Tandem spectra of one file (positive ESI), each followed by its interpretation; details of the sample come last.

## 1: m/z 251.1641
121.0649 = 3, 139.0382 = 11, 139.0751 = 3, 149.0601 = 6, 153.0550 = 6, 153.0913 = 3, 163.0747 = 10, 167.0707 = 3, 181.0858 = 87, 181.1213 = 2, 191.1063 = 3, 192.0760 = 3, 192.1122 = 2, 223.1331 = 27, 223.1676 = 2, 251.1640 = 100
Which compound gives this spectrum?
Composition C15H23O3+; not identified further. RT 321 s.
Fragment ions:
251.1640 C15H23O3+ precursor
223.1331 C13H19O3+ (loss of C2H4)
181.0858 C10H13O3+ (loss of C5H10)
163.0747 C10H11O2+ (loss of C5H12O)
153.0550 C8H9O3+ (loss of C7H14)
149.0601 C9H9O2+
139.0382 C7H7O3+

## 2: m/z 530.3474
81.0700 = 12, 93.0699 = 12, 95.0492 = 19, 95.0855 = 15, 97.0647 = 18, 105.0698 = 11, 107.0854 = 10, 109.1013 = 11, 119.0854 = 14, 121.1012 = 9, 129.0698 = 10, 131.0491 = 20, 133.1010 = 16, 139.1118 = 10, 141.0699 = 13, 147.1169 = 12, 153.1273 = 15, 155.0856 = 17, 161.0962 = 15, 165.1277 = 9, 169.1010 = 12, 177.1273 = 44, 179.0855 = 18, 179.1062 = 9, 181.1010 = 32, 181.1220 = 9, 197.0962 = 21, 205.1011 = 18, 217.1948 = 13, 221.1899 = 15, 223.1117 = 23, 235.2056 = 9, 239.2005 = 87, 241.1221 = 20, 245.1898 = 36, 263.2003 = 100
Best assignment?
C31H48NO6+; most likely C31H44O6 as [M+NH4]+. No structure assigned. RT 329 s.
Fragment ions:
263.2003 C17H27O2+
245.1898 C17H25O+
241.1221 C16H17O2+
239.2005 C15H27O2+
235.2056 C16H27O+
223.1117 C16H15O+
221.1899 C15H25O+
217.1948 C16H25+
205.1011 C16H13+
197.0962 C14H13O+
181.1220 C11H17O2+
181.1010 C14H13+
179.1062 C11H15O2+
179.0855 C14H11+
177.1273 C12H17O+
169.1010 C13H13+
165.1277 C11H17O+
161.0962 C11H13O+
155.0856 C12H11+
153.1273 C10H17O+
147.1169 C11H15+
141.0699 C11H9+
139.1118 C9H15O+
133.1010 C10H13+
131.0491 C9H7O+
129.0698 C10H9+
121.1012 C9H13+
119.0854 C9H11+
109.1013 C8H13+
107.0854 C8H11+
105.0698 C8H9+
97.0647 C6H9O+
95.0855 C7H11+
95.0492 C6H7O+
93.0699 C7H9+
81.0700 C6H9+

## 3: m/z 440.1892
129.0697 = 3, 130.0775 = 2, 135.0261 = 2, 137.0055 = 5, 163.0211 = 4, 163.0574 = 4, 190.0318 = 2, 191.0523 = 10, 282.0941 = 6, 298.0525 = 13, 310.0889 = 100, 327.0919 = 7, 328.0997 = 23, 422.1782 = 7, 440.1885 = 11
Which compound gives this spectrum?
Tentative composition C25H30NO4S+. RT 325 s.
Fragment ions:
440.1885 C25H30NO4S+ precursor
422.1782 C25H28NO3S+ (loss of H2O)
328.0997 C18H18NO3S+
310.0889 C18H16NO2S+
298.0525 C16H12NO3S+
282.0941 C17H16NOS+
191.0523 C11H11OS+
163.0211 C9H7OS+
137.0055 C7H5OS+

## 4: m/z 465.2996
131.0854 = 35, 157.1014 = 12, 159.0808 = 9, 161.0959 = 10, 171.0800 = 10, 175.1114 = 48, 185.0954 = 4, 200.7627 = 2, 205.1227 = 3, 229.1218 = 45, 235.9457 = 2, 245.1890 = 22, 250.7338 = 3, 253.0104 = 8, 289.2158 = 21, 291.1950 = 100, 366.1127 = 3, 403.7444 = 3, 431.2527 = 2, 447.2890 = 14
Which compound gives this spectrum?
Precursor ion composition C30H41O4+; no structure assigned. RT 339 s.
Fragment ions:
447.2890 C30H39O3+ (loss of H2O)
291.1950 C18H27O3+
289.2158 C19H29O2+
245.1890 C17H25O+
229.1218 C15H17O2+
175.1114 C12H15O+
171.0800 C12H11O+
161.0959 C11H13O+
159.0808 C11H11O+
157.1014 C12H13+
131.0854 C10H11+

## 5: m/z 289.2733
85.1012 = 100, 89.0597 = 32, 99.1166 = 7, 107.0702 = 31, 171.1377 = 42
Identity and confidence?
C17H37O3+; most likely C17H36O3 as [M+H]+. No structure assigned. Likely class: Organooxygen compounds. RT 327 s.
Ranked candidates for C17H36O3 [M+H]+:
2-(2-tridecoxyethoxy)ethanol, CCCCCCCCCCCCCOCCOCCO (39%)
2-[2-(11-methyldodecoxy)ethoxy]ethanol, CC(C)CCCCCCCCCCOCCOCCO (4%)
CCC(C)CCCCCCCCCOCCOCCO (in silico) (3%)
not listed (54%)
Fragment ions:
107.0702 C4H11O3+
99.1166 C7H15+
85.1012 C6H13+

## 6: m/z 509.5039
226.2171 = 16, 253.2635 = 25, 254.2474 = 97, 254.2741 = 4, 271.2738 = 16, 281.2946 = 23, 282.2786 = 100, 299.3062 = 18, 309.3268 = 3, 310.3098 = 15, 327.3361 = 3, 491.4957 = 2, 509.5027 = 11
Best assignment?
C32H65N2O2+; most likely C32H64N2O2 as [M+H]+. No structure assigned. Likely class: Fatty Acyls. RT 339 s.
Ranked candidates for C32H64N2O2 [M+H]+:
N-[2-(tetradecanoylamino)ethyl]hexadecanamide, CCCCCCCCCCCCCCCC(=O)NCCNC(=O)CCCCCCCCCCCCC (50%)
not listed (50%)
Fragment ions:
509.5027 C32H65N2O2+ precursor
310.3098 C20H40NO+
299.3062 C18H39N2O+
282.2786 C18H36NO+
281.2946 C18H37N2+
271.2738 C16H35N2O+
254.2474 C16H32NO+
253.2635 C16H33N2+
226.2171 C14H28NO+

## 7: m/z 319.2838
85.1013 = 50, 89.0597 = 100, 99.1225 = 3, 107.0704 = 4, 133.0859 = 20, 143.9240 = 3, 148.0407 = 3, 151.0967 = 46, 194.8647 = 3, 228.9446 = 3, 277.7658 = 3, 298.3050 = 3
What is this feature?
C18H38O4, [M+H]+: Triethylene Glycol Monododecyl Ether or an isomer (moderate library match). C(CCCCC)CCCCCCOCCOCCOCCO The spectrum does not place double bonds or branches. RT 322 s.
Fragment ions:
151.0967 C6H15O4+
107.0704 C4H11O3+
85.1013 C6H13+

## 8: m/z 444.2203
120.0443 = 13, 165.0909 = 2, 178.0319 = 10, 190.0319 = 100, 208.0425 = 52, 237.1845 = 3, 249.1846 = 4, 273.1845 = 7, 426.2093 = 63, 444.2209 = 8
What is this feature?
C25H34NO4S+; most likely C25H33NO4S as [M+H]+. No structure assigned. RT 327 s.
Fragment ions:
444.2209 C25H34NO4S+ precursor
426.2093 C25H32NO3S+ (loss of H2O)
273.1845 C18H25O2+
208.0425 C10H10NO2S+
190.0319 C10H8NOS+
178.0319 C9H8NOS+
120.0443 C7H6NO+

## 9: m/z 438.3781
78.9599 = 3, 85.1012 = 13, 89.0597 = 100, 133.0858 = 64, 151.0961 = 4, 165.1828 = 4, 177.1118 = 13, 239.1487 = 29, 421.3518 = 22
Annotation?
C23H52NO6+; most likely C23H48O6 as [M+NH4]+. No structure assigned. Likely class: Organooxygen compounds. RT 336 s.
Ranked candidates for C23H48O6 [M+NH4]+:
2-[2-[2-[2-(2-tridecoxyethoxy)ethoxy]ethoxy]ethoxy]ethanol, CCCCCCCCCCCCCOCCOCCOCCOCCOCCO (30%)
not listed (70%)
Fragment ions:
421.3518 C23H49O6+ (loss of NH3)
239.1487 C10H23O6+
151.0961 C6H15O4+
85.1012 C6H13+

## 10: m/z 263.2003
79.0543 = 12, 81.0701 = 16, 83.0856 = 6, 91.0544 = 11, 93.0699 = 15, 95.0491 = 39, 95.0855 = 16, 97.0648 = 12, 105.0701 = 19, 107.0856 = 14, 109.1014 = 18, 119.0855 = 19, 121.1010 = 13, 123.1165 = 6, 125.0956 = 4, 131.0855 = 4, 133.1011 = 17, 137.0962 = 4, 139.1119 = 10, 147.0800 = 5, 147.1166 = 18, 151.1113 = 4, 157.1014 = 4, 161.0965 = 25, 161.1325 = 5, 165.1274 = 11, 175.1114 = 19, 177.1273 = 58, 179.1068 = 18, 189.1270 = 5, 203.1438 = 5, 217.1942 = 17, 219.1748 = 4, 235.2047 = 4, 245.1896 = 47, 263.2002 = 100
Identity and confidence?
Composition C17H27O2+; not identified further. RT 329 s.
Fragment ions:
263.2002 C17H27O2+ precursor
245.1896 C17H25O+ (loss of H2O)
235.2047 C16H27O+ (loss of CO)
219.1748 C15H23O+ (loss of C2H4O)
217.1942 C16H25+ (loss of CH2O2)
203.1438 C14H19O+ (loss of C3H8O)
189.1270 C13H17O+ (loss of C4H10O)
179.1068 C11H15O2+ (loss of C6H12)
177.1273 C12H17O+ (loss of C5H10O)
175.1114 C12H15O+ (loss of C5H12O)
165.1274 C11H17O+ (loss of C6H10O)
161.1325 C12H17+
161.0965 C11H13O+
151.1113 C10H15O+
147.1166 C11H15+
147.0800 C10H11O+
139.1119 C9H15O+
137.0962 C9H13O+
133.1011 C10H13+
131.0855 C10H11+
125.0956 C8H13O+
123.1165 C9H15+
121.1010 C9H13+
119.0855 C9H11+
109.1014 C8H13+
107.0856 C8H11+
105.0701 C8H9+
97.0648 C6H9O+
95.0855 C7H11+
95.0491 C6H7O+
93.0699 C7H9+
91.0544 C7H7+
83.0856 C6H11+
81.0701 C6H9+
79.0543 C6H7+

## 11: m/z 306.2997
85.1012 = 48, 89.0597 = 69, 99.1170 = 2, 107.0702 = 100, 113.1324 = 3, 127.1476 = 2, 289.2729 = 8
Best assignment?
C17H40NO3+; most likely C17H36O3 as [M+NH4]+. No structure assigned. Likely class: Organooxygen compounds. RT 332 s.
Ranked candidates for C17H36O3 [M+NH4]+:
2-(2-tridecoxyethoxy)ethanol, CCCCCCCCCCCCCOCCOCCO (16%)
2-[2-(11-methyldodecoxy)ethoxy]ethanol, CC(C)CCCCCCCCCCOCCOCCO (8%)
CCC(C)CCCCCCCCCOCCOCCO (in silico) (3%)
not listed (73%)
Fragment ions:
289.2729 C17H37O3+ (loss of NH3)
107.0702 C4H11O3+
85.1012 C6H13+

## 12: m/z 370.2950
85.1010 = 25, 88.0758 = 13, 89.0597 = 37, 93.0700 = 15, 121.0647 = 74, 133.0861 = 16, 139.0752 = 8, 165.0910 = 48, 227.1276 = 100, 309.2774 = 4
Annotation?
C21H40NO4+; most likely C21H36O4 as [M+NH4]+. No structure assigned. Likely class: Phenol ethers. RT 324 s.
Ranked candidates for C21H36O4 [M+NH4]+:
CCCCCCC(C)(C)c1ccc(OCCOCCOCCO)cc1 (29%)
not listed (71%)
Fragment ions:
227.1276 C12H19O4+
165.0910 C10H13O2+
139.0752 C8H11O2+
121.0647 C8H9O+
93.0700 C7H9+
85.1010 C6H13+

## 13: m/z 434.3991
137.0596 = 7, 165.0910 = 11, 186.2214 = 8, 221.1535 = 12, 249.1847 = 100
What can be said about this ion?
Composition C28H52NO2+; not identified further. RT 331 s.
Fragment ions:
249.1847 C16H25O2+
221.1535 C14H21O2+
186.2214 C12H28N+
165.0910 C10H13O2+
137.0596 C8H9O2+

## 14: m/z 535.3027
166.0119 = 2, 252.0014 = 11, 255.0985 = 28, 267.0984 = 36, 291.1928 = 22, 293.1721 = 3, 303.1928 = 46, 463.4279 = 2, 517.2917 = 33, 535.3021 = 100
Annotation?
C31H44NaO6+; most likely C31H44O6 as [M+Na]+. No structure assigned. RT 329 s.
Fragment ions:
535.3021 C31H44NaO6+ precursor
517.2917 C31H42NaO5+ (loss of H2O)
303.1928 C17H28NaO3+
293.1721 C15H26NaO4+
291.1928 C16H28NaO3+
267.0984 C15H16NaO3+
255.0985 C14H16NaO3+

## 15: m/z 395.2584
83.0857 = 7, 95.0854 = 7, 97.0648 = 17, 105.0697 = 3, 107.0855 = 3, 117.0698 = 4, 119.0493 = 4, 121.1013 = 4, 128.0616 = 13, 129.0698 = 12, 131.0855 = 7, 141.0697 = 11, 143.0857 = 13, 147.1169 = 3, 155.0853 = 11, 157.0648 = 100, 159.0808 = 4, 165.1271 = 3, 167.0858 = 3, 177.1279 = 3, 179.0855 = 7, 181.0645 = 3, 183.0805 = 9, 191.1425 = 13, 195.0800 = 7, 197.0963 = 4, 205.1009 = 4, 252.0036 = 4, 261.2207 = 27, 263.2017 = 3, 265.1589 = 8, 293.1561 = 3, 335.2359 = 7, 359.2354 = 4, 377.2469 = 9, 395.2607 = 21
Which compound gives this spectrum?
Tentative composition C26H35O3+. RT 324 s.
Fragment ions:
395.2607 C26H35O3+ precursor
377.2469 C26H33O2+ (loss of H2O)
335.2359 C24H31O+ (loss of C2H4O2)
265.1589 C19H21O+
261.2207 C18H29O+
195.0800 C14H11O+
191.1425 C13H19O+
183.0805 C13H11O+
179.0855 C14H11+
157.0648 C11H9O+
155.0853 C12H11+
143.0857 C11H11+
141.0697 C11H9+
131.0855 C10H11+
129.0698 C10H9+
128.0616 C10H8+•
117.0698 C9H9+
97.0648 C6H9O+
95.0854 C7H11+
83.0857 C6H11+

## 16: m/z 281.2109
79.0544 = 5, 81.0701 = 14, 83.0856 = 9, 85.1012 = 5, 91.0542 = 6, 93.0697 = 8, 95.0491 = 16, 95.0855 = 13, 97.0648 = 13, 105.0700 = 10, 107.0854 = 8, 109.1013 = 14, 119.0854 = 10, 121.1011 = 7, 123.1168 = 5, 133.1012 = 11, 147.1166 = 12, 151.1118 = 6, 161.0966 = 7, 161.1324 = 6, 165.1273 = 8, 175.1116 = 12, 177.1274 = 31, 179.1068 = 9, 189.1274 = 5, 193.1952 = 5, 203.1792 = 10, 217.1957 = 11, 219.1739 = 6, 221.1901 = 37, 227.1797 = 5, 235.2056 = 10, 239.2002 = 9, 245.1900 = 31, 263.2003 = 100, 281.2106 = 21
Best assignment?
Composition C17H29O3+; not identified further. RT 329 s.
Fragment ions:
281.2106 C17H29O3+ precursor
263.2003 C17H27O2+ (loss of H2O)
245.1900 C17H25O+ (loss of 2 H2O)
239.2002 C15H27O2+ (loss of C2H2O)
235.2056 C16H27O+ (loss of CH2O2)
227.1797 C17H23+ (loss of 3 H2O)
221.1901 C15H25O+ (loss of C2H4O2)
219.1739 C15H23O+ (loss of C2H6O2)
217.1957 C16H25+ (loss of CH2O2 + H2O)
203.1792 C15H23+ (loss of C2H6O3)
193.1952 C14H25+ (loss of C3H4O3)
179.1068 C11H15O2+
177.1274 C12H17O+
165.1273 C11H17O+
161.1324 C12H17+
151.1118 C10H15O+
147.1166 C11H15+
133.1012 C10H13+
123.1168 C9H15+
121.1011 C9H13+
119.0854 C9H11+
109.1013 C8H13+
107.0854 C8H11+
105.0700 C8H9+
97.0648 C6H9O+
95.0855 C7H11+
95.0491 C6H7O+
93.0697 C7H9+
91.0542 C7H7+
85.1012 C6H13+
83.0856 C6H11+
81.0701 C6H9+
79.0544 C6H7+

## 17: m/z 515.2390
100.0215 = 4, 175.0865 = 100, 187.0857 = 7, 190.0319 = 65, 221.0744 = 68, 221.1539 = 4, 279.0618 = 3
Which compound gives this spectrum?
Unassigned. RT 338 s.

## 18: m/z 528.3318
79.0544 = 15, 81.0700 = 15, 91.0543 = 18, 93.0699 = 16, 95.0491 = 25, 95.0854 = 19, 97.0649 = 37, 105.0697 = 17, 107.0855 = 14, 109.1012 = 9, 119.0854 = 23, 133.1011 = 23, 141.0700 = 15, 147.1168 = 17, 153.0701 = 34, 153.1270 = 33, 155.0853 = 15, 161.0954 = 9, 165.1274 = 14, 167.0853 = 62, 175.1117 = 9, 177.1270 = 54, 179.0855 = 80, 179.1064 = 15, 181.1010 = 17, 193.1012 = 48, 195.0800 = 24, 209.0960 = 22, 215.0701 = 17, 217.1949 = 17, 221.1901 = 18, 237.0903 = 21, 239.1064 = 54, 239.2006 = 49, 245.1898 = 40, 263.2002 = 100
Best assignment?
C31H46NO6+; most likely C31H42O6 as [M+NH4]+. No structure assigned. RT 326 s.
Fragment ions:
263.2002 C17H27O2+
245.1898 C17H25O+
239.2006 C15H27O2+
239.1064 C16H15O2+
237.0903 C16H13O2+
221.1901 C15H25O+
217.1949 C16H25+
215.0701 C13H11O3+
209.0960 C15H13O+
195.0800 C14H11O+
193.1012 C15H13+
181.1010 C14H13+
179.1064 C11H15O2+
179.0855 C14H11+
177.1270 C12H17O+
175.1117 C12H15O+
167.0853 C13H11+
165.1274 C11H17O+
161.0954 C11H13O+
155.0853 C12H11+
153.1270 C10H17O+
153.0701 C12H9+
147.1168 C11H15+
141.0700 C11H9+
133.1011 C10H13+
119.0854 C9H11+
109.1012 C8H13+
107.0855 C8H11+
105.0697 C8H9+
97.0649 C6H9O+
95.0854 C7H11+
95.0491 C6H7O+
93.0699 C7H9+
91.0543 C7H7+
81.0700 C6H9+
79.0544 C6H7+

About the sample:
Sample origin: Pseudomonas
Acquired on: Q Exactive
Fraction: 14
Data set: Fractions Pseudomonas
Accession: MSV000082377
